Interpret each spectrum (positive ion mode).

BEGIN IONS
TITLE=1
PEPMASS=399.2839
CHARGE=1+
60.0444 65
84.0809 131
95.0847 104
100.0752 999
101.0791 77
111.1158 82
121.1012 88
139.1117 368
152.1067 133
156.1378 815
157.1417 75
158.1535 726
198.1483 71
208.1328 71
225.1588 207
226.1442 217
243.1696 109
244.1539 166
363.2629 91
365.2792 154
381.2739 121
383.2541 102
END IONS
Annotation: Composition C21H39N2O5+; not identified further. Confidence 0.97. It comes off at 7.6 min.
Annotated peaks: 383.2541: C20H35N2O5+; 381.2739: C21H37N2O4+; 363.2629: C21H35N2O3+; 244.1539: C12H22NO4+; 243.1696: C12H23N2O3+; 226.1442: C12H20NO3+; 225.1588: C12H21N2O2+; 208.1328: C12H18NO2+; 198.1483: C11H20NO2+; 158.1535: C9H20NO+; 156.1378: C9H18NO+; 152.1067: C9H14NO+; 139.1117: C9H15O+; 121.1012: C9H13+; 111.1158: C8H15+; 100.0752: C5H10NO+; 95.0847: C7H11+; 84.0809: C5H10N+; 60.0444: C2H6NO+

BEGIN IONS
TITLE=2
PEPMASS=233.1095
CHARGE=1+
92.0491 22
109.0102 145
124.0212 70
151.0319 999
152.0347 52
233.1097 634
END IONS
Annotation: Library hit: N-Cyclohexyl-1,3-benzothiazol-2-amine; C13H16N2S; [M+H]+; c1ccc2sc(NC3CCCCC3)nc2c1. It comes off at 7.6 min.
Annotated peaks: 233.1097: C13H17N2S+ (precursor); 151.0319: C7H7N2S+ from *Nc1nc2ccccc2s1; 124.0212: C6H6NS+; 109.0102: C6H5S+; 92.0491: C6H6N+

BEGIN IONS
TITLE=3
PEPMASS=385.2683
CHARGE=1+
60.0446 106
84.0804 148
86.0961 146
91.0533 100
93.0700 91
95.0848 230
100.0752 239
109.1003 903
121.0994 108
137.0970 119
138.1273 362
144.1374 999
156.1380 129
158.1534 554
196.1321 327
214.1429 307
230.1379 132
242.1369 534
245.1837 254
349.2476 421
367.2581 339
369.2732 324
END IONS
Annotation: Best ion formula, uncertain: C20H37N2O5+. Confidence 0.89. It comes off at 7.6 min.
Annotated peaks: 367.2581: C20H35N2O4+; 349.2476: C20H33N2O3+; 245.1837: C12H25N2O3+; 242.1369: C12H20NO4+; 230.1379: C11H20NO4+; 214.1429: C11H20NO3+; 196.1321: C11H18NO2+; 158.1534: C9H20NO+; 156.1380: C9H18NO+; 144.1374: C8H18NO+; 138.1273: C9H16N+; 109.1003: C8H13+; 100.0752: C5H10NO+; 95.0848: C7H11+; 93.0700: C7H9+; 91.0533: C7H7+; 86.0961: C5H12N+; 84.0804: C5H10N+; 60.0446: C2H6NO+

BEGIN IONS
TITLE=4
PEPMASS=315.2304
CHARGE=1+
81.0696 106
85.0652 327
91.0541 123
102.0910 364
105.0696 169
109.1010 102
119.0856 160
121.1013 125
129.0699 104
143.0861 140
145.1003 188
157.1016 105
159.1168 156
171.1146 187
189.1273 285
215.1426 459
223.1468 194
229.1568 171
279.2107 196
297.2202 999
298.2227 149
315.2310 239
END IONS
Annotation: Composition C21H31O2+; not identified further. Confidence 1.00. It comes off at 7.6 min.
Annotated peaks: 315.2310: C21H31O2+ (precursor); 297.2202: C21H29O+; 279.2107: C21H27+; 229.1568: C16H21O+; 215.1426: C15H19O+; 189.1273: C13H17O+; 159.1168: C12H15+; 157.1016: C12H13+; 145.1003: C11H13+; 143.0861: C11H11+; 129.0699: C10H9+; 121.1013: C9H13+; 119.0856: C9H11+; 109.1010: C8H13+; 105.0696: C8H9+; 91.0541: C7H7+; 85.0652: C5H9O+; 81.0696: C6H9+
Chance of each structure: 16% 16-Dehydropregnenolone, CC(=O)C1=CCC2C3CC=C4CC(O)CCC4(C)C3CCC12C as [M+H]+; 7% 17alpha-hydroxypregnenolone, CC(=O)C1(O)CCC2C3CC=C4CC(O)CCC4(C)C3CCC21C as [M+H-H2O]+; 4% CC(=O)C1CCC2C3CC=C4CC(O)CCC4(C)C3CC(O)C12C as [M+H-H2O]+; 4% CC=C1C(=O)CC2C3CC=C4CC(O)CCC4(C)C3CCC12C as [M+H]+; 3% Pregnanetriolone, CC(O)C1(O)CCC2C3CCC4CC(O)CCC4(C)C3C(=O)CC21C as [M+H-2H2O]+; 66% other

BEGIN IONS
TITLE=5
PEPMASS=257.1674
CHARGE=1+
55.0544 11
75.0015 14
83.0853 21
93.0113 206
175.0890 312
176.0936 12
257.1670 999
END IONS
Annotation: Likely formula C13H24N2OS ([M+H]+, ion C13H25N2OS+). Confidence 0.98. It comes off at 7.6 min.
Annotated peaks: 257.1670: C13H25N2OS+ (precursor); 175.0890: C7H15N2OS+; 83.0853: C6H11+

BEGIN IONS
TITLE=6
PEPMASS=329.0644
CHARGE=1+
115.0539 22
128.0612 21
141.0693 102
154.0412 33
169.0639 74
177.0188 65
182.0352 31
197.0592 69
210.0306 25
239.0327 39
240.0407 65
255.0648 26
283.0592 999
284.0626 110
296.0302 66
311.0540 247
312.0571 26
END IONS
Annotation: Likely formula C17H12O7 ([M+H]+, ion C17H13O7+). Confidence 0.96. It comes off at 7.6 min.
Annotated peaks: 311.0540: C17H11O6+; 283.0592: C16H11O5+; 197.0592: C13H9O2+; 177.0188: C9H5O4+; 169.0639: C12H9O+; 141.0693: C11H9+

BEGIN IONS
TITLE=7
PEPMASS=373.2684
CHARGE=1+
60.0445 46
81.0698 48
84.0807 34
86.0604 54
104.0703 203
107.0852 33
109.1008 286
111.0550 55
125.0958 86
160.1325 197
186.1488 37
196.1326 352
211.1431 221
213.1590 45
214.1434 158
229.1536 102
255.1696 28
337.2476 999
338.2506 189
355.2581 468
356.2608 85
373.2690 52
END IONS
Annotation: Likely formula C19H36N2O5 ([M+H]+, ion C19H37N2O5+). Class: Carboxylic acids and derivatives. Confidence 0.92. It comes off at 7.6 min.
Annotated peaks: 373.2690: C19H37N2O5+ (precursor); 355.2581: C19H35N2O4+; 337.2476: C19H33N2O3+; 229.1536: C11H21N2O3+; 214.1434: C11H20NO3+; 213.1590: C11H21N2O2+; 211.1431: C11H19N2O2+; 196.1326: C11H18NO2+; 160.1325: C8H18NO2+; 125.0958: C8H13O+; 111.0550: C5H7N2O+; 109.1008: C8H13+; 104.0703: C4H10NO2+; 86.0604: C4H8NO+; 81.0698: C6H9+; 60.0445: C2H6NO+

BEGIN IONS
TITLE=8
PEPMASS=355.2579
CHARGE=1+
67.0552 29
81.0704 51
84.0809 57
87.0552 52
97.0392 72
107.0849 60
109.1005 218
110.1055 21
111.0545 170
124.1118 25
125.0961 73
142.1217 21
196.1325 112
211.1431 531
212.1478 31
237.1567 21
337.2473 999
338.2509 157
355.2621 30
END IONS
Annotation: Composition C19H35N2O4+; not identified further. Confidence 0.99. It comes off at 7.6 min.
Annotated peaks: 355.2621: C19H35N2O4+ (precursor); 337.2473: C19H33N2O3+; 211.1431: C11H19N2O2+; 196.1325: C11H18NO2+; 125.0961: C8H13O+; 111.0545: C5H7N2O+; 109.1005: C8H13+; 107.0849: C8H11+; 97.0392: C4H5N2O+; 87.0552: C3H7N2O+; 84.0809: C5H10N+; 81.0704: C6H9+

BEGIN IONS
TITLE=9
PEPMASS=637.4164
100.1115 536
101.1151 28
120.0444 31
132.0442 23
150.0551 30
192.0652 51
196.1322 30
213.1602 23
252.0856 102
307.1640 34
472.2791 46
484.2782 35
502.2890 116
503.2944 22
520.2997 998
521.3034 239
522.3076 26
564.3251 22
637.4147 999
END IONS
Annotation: No annotation. It comes off at 7.6 min.

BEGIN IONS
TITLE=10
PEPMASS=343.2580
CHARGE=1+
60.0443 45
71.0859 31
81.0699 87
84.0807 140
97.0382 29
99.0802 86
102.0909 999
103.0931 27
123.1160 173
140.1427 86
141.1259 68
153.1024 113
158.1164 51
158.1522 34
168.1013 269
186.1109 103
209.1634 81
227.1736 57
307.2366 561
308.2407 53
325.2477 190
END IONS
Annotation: Likely formula C18H34N2O4 ([M+H]+, ion C18H35N2O4+). Confidence 0.96. It comes off at 7.7 min.
Annotated peaks: 325.2477: C18H33N2O3+; 307.2366: C18H31N2O2+; 227.1736: C12H23N2O2+; 209.1634: C12H21N2O+; 186.1109: C9H16NO3+; 168.1013: C9H14NO2+; 158.1164: C8H16NO2+; 153.1024: C8H13N2O+; 141.1259: C9H17O+; 140.1427: C9H18N+; 123.1160: C9H15+; 102.0909: C5H12NO+; 99.0802: C6H11O+; 84.0807: C5H10N+; 81.0699: C6H9+; 60.0443: C2H6NO+

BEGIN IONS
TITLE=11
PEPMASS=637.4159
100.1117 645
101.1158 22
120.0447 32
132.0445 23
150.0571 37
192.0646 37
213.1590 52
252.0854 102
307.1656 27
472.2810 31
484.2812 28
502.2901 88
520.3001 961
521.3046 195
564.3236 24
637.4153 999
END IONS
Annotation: No confident match or formula. It comes off at 7.7 min.

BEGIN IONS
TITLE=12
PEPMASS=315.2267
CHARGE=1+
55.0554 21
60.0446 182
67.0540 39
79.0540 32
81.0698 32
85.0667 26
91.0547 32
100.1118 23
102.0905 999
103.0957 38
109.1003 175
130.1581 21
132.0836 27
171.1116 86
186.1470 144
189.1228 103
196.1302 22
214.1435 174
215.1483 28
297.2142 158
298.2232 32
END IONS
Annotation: Likely formula C16H30N2O4 ([M+H]+, ion C16H31N2O4+). Confidence 0.98. It comes off at 7.7 min.
Annotated peaks: 297.2142: C16H29N2O3+; 214.1435: C11H20NO3+; 189.1228: C8H17N2O3+; 186.1470: C10H20NO2+; 171.1116: C8H15N2O2+; 109.1003: C8H13+; 102.0905: C5H12NO+; 60.0446: C2H6NO+

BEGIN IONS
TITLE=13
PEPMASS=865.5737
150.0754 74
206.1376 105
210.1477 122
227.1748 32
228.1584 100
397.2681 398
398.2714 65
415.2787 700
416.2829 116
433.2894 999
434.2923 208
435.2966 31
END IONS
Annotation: No annotation. It comes off at 7.7 min.

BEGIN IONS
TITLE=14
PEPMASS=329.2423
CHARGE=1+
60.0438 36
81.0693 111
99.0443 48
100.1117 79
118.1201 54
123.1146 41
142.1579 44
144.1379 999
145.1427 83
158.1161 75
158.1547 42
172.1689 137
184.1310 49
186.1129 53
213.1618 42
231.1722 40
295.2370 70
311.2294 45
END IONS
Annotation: Best ion formula, uncertain: C17H33N2O4+. Confidence 0.87. It comes off at 7.7 min.
Annotated peaks: 231.1722: C16H23O+; 213.1618: C16H21+; 186.1129: C9H16NO3+; 172.1689: C10H22NO+; 158.1547: C9H20NO+; 158.1161: C8H16NO2+; 144.1379: C8H18NO+; 142.1579: C9H20N+; 100.1117: C6H14N+; 99.0443: C5H7O2+; 81.0693: C6H9+

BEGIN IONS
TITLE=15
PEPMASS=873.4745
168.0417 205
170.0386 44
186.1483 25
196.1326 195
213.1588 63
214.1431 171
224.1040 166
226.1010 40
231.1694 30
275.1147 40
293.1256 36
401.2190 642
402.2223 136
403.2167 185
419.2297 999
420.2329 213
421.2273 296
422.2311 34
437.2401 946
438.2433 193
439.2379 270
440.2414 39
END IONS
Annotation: No annotation. It comes off at 7.8 min.

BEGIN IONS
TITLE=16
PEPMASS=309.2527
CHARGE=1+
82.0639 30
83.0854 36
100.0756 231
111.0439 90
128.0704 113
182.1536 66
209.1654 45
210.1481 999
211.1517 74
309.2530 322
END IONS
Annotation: Likely formula C18H32N2O2 ([M+H]+, ion C18H33N2O2+). Confidence 0.96. It comes off at 7.8 min.
Annotated peaks: 309.2530: C18H33N2O2+ (precursor); 210.1481: C12H20NO2+; 209.1654: C12H21N2O+; 182.1536: C11H20NO+; 128.0704: C6H10NO2+; 111.0439: C6H7O2+; 100.0756: C5H10NO+
Chance of each structure for C18H32N2O2 [M+H]+: 48% N,N'-dicyclohexylhexanediamide, O=C(CCCCC(=O)NC1CCCCC1)NC1CCCCC1; 3% N,N'-bis[(E)-hex-1-enyl]hexanediamide, CCCCC=CNC(=O)CCCCC(=O)NC=CCCCC; 49% other

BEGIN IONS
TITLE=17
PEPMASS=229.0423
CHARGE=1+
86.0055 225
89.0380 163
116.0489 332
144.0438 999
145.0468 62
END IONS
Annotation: Likely formula C12H8N2OS ([M+H]+, ion C12H9N2OS+). Confidence 0.99. It comes off at 7.8 min.
Annotated peaks: 144.0438: C9H6NO+; 116.0489: C8H6N+; 89.0380: C7H5+; 86.0055: C3H4NS+
Chance of each structure for C12H8N2OS [M+H]+: 30% Indothiazinone, O=C(c1nccs1)c1c[nH]c2ccccc12; 6% O=C(c1cncs1)c1c[nH]c2ccccc12 (in silico); 64% other

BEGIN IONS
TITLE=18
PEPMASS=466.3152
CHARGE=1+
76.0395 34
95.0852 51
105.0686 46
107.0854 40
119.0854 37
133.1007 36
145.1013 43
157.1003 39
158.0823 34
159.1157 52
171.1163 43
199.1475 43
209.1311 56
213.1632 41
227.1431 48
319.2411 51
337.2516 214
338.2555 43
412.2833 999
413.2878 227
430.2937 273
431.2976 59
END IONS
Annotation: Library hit: glycocholic acid; C26H43NO6; [M+H]+; CC(CCC(O)=NCC(=O)O)C1CCC2C3C(O)CC4CC(O)CCC4(C)C3CC(O)C12C. It comes off at 7.8 min.
Annotated peaks: 430.2937: C26H40NO4+; 412.2833: C26H38NO3+; 337.2516: C24H33O+; 319.2411: C24H31+; 227.1431: C16H19O+; 213.1632: C16H21+; 209.1311: C16H17+; 199.1475: C15H19+; 171.1163: C13H15+; 159.1157: C12H15+; 157.1003: C12H13+; 145.1013: C11H13+; 133.1007: C10H13+; 119.0854: C9H11+; 107.0854: C8H11+; 105.0686: C8H9+; 95.0852: C7H11+; 76.0395: C2H6NO2+

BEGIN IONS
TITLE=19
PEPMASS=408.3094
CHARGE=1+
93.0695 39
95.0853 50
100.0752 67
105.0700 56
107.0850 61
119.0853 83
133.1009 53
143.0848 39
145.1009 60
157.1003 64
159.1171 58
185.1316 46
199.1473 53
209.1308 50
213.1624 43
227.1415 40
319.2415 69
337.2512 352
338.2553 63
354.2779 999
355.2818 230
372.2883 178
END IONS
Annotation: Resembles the [M+H]+ spectrum of a known compound (CC(CCC(=O)OCCN)C1CCC2C3C(O)CC4CC(O)CCC4(C)C3CC(O)C12C, m/z 452.3370); the precursor differs by -C2H4O. Likely C24H41NO4, observed as [M+H]+. The scaffold is a hypothesis. It comes off at 7.8 min.
Annotated peaks: 372.2883: C24H38NO2+; 354.2779: C24H36NO+; 319.2415: C24H31+; 213.1624: C16H21+; 209.1308: C16H17+; 199.1473: C15H19+; 185.1316: C14H17+; 159.1171: C12H15+; 157.1003: C12H13+; 143.0848: C11H11+; 133.1009: C10H13+; 119.0853: C9H11+; 107.0850: C8H11+; 105.0700: C8H9+; 100.0752: C5H10NO+; 95.0853: C7H11+; 93.0695: C7H9+

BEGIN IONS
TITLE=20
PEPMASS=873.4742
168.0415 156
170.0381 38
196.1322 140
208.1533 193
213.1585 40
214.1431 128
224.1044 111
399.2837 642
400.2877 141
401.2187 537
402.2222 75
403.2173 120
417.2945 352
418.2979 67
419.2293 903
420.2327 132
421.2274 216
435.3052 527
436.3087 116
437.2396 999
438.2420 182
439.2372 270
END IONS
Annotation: No confident match or formula. It comes off at 7.8 min.

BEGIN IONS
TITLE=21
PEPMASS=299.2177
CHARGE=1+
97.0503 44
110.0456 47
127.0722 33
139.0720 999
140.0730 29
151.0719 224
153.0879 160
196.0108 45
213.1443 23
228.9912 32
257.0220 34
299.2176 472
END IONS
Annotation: Likely formula C13H26N6O2 ([M+H]+, ion C13H27N6O2+). Confidence 0.96. It comes off at 7.8 min.
Chance of each structure for C13H26N6O2 [M+H]+: 42% 2-N,4-N-bis(butoxymethyl)-1,3,5-triazine-2,4,6-triamine, CCCCOCNc1nc(N)nc(NCOCCCC)n1; 22% 2-N,2-N-bis(butoxymethyl)-1,3,5-triazine-2,4,6-triamine, CCCCOCN(COCCCC)c1nc(N)nc(N)n1; 36% other

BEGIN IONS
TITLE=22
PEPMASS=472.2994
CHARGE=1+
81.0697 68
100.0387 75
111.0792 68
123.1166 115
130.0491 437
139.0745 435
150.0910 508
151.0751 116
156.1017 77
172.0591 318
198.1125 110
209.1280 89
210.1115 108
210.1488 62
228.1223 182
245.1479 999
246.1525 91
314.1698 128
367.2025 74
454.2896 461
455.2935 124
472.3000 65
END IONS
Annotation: Likely formula C23H41N3O7 ([M+H]+, ion C23H42N3O7+). Confidence 0.92. It comes off at 7.9 min.
Annotated peaks: 472.3000: C23H42N3O7+ (precursor); 454.2896: C23H40N3O6+; 314.1698: C14H24N3O5+; 245.1479: C11H21N2O4+; 228.1223: C11H18NO4+; 210.1488: C12H20NO2+; 210.1115: C11H16NO3+; 209.1280: C11H17N2O2+; 198.1125: C10H16NO3+; 172.0591: C7H10NO4+; 156.1017: C8H14NO2+; 151.0751: C9H11O2+; 150.0910: C9H12NO+; 139.0745: C8H11O2+; 130.0491: C5H8NO3+; 123.1166: C9H15+; 111.0792: C7H11O+; 100.0387: C4H6NO2+; 81.0697: C6H9+

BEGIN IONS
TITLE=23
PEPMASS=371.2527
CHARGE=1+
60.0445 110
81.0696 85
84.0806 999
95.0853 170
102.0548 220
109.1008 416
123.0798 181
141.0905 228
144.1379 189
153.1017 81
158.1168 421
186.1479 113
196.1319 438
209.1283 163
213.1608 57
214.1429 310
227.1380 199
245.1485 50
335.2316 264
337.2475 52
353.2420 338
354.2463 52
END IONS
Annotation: Composition C19H35N2O5+; not identified further. Confidence 0.99. It comes off at 7.9 min.
Annotated peaks: 353.2420: C19H33N2O4+; 335.2316: C19H31N2O3+; 245.1485: C11H21N2O4+; 227.1380: C11H19N2O3+; 214.1429: C11H20NO3+; 209.1283: C11H17N2O2+; 196.1319: C11H18NO2+; 186.1479: C10H20NO2+; 158.1168: C8H16NO2+; 153.1017: C8H13N2O+; 144.1379: C8H18NO+; 141.0905: C8H13O2+; 123.0798: C8H11O+; 109.1008: C8H13+; 102.0548: C4H8NO2+; 95.0853: C7H11+; 84.0806: C5H10N+; 81.0696: C6H9+; 60.0445: C2H6NO+

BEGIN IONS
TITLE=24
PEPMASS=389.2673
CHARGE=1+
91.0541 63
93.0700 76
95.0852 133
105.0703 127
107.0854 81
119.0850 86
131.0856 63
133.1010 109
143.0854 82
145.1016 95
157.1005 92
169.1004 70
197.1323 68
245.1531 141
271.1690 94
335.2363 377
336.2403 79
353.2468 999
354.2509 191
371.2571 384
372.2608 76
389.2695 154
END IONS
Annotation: Composition C24H37O4+; not identified further. Confidence 1.00. It comes off at 7.9 min.
Annotated peaks: 389.2695: C24H37O4+ (precursor); 371.2571: C24H35O3+; 353.2468: C24H33O2+; 335.2363: C24H31O+; 271.1690: C18H23O2+; 245.1531: C16H21O2+; 197.1323: C15H17+; 169.1004: C13H13+; 157.1005: C12H13+; 145.1016: C11H13+; 143.0854: C11H11+; 133.1010: C10H13+; 131.0856: C10H11+; 119.0850: C9H11+; 107.0854: C8H11+; 105.0703: C8H9+; 95.0852: C7H11+; 93.0700: C7H9+; 91.0541: C7H7+

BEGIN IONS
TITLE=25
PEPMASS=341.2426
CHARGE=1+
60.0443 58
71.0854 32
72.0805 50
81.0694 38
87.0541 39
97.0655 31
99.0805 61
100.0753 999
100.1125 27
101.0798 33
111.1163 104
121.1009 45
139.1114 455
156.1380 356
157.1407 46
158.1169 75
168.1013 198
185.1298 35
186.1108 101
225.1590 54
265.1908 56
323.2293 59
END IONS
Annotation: Composition C18H33N2O4+; not identified further. Confidence 1.00. It comes off at 7.9 min.
Annotated peaks: 265.1908: C15H25N2O2+; 225.1590: C12H21N2O2+; 186.1108: C9H16NO3+; 168.1013: C9H14NO2+; 158.1169: C8H16NO2+; 156.1380: C9H18NO+; 139.1114: C9H15O+; 121.1009: C9H13+; 111.1163: C8H15+; 100.0753: C5H10NO+; 99.0805: C6H11O+; 72.0805: C4H10N+; 60.0443: C2H6NO+

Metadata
Organism or sample type: Streptomyces sp. BRA-346
Instrument: ESI-qQTOF Impact II
Treatment: procaine
Medium: A1 medium
Dose: 100 uM
Title: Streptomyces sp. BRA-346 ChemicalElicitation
